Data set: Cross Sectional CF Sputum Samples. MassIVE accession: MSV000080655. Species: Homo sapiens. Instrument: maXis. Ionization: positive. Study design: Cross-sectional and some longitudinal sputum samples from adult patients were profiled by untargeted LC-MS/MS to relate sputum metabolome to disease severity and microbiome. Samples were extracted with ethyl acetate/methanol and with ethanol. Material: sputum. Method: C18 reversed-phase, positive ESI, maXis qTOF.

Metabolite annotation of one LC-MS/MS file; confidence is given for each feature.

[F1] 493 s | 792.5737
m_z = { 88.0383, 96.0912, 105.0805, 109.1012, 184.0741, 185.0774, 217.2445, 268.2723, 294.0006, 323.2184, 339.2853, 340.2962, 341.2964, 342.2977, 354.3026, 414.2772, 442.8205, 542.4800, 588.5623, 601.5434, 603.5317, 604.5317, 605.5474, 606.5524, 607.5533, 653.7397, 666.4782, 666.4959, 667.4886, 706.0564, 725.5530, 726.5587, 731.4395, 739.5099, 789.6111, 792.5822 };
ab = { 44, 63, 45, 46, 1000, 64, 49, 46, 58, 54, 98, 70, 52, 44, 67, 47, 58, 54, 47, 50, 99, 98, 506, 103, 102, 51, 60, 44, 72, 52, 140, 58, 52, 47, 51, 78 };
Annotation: C42H83NO10P+; most likely C42H82NO10P as [M+H]+. No structure assigned. Likely class: Glycerophospholipids.
Assigned peaks: 792.5822 precursor | 667.4886 C35H72O9P+ | 605.5474 C39H73O4+ | 604.5317 C38H70NO4+ | 603.5317 C39H71O4+ | 542.4800 C32H64NO5+ | 354.3026 C21H40NO3+ | 342.2977 C20H40NO3+ | 109.1012 C8H13+ | 88.0383 C3H6NO2+

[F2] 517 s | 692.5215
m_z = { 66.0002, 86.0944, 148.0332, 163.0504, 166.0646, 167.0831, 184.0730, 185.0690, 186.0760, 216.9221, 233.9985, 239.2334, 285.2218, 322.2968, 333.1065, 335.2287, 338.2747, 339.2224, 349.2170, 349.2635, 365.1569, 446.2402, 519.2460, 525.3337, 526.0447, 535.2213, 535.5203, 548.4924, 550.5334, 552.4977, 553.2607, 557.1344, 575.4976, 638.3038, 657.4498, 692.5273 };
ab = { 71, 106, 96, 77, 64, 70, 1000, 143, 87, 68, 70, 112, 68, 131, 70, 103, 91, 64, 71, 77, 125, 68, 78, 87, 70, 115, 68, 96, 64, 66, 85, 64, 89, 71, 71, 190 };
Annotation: Level 3: PC 29:0 | C37H74NO8P | [M+H]+.
Assigned peaks: 692.5273 precursor | 552.4977 C34H66NO4+ | 349.2170 C24H29O2+ | 285.2218 C20H29O+ | 185.0690 C8H11NO4+• | 167.0831 C6H16O3P+ | 166.0646 C12H8N+

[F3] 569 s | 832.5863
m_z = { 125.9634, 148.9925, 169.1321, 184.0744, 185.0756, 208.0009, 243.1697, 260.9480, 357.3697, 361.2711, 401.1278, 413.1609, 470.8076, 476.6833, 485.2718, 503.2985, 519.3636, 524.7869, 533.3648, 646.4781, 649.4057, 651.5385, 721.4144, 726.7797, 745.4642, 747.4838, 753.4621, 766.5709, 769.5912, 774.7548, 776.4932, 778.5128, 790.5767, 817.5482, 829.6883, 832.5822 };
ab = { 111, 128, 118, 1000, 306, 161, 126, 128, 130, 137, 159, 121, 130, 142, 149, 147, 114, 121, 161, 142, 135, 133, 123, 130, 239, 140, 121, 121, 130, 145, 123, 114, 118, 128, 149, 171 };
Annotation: phosphatidylcholine; PC 40:7; C48H82NO8P; [M+H]+.
Assigned peaks: 832.5822 precursor | 790.5767 C46H81NO7P+ | 766.5709 C44H81NO7P+ | 747.4838 C42H70NO8P+• | 649.4057 C36H60NO7P+• | 646.4781 C35H69NO7P+ | 533.3648 C31H52NO4P+• | 485.2718 C28H40NO4P+• | 401.1278 C25H22O3P+ | 361.2711 C23H37O3+ | 208.0009 C5H7NO6P+

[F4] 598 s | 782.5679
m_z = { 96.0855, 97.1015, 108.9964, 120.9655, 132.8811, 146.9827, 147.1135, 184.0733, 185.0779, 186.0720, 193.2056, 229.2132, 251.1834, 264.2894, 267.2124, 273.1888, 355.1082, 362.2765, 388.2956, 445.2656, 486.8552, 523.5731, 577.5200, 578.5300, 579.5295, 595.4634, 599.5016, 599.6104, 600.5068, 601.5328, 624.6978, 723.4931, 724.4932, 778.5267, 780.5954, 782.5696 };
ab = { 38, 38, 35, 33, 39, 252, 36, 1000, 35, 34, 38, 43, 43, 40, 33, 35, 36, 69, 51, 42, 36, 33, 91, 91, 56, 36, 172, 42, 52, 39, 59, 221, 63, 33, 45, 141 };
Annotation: The ion is C42H82NNaO8P+.
Assigned peaks: 782.5696 precursor | 724.4932 C38H72NNaO8P+ | 723.4931 C39H73NaO8P+ | 599.6104 C40H80NaO+ | 251.1834 C12H27O5+ | 146.9827 C2H5NaO4P+

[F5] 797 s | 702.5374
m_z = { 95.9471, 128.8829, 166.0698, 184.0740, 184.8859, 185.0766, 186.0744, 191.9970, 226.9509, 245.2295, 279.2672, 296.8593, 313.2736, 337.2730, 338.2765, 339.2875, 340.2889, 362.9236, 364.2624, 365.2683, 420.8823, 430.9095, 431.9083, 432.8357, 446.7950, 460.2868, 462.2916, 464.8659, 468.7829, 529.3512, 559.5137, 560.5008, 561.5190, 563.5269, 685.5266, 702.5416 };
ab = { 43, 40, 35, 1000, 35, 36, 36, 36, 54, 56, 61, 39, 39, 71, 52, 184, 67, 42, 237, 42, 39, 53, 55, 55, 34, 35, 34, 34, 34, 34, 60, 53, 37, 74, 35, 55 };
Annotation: The ion is C39H77NO7P+. Likely class: Glycerophospholipids.
Assigned peaks: 702.5416 precursor | 339.2875 C21H39O3+ | 337.2730 C21H37O3+ | 279.2672 C19H35O+
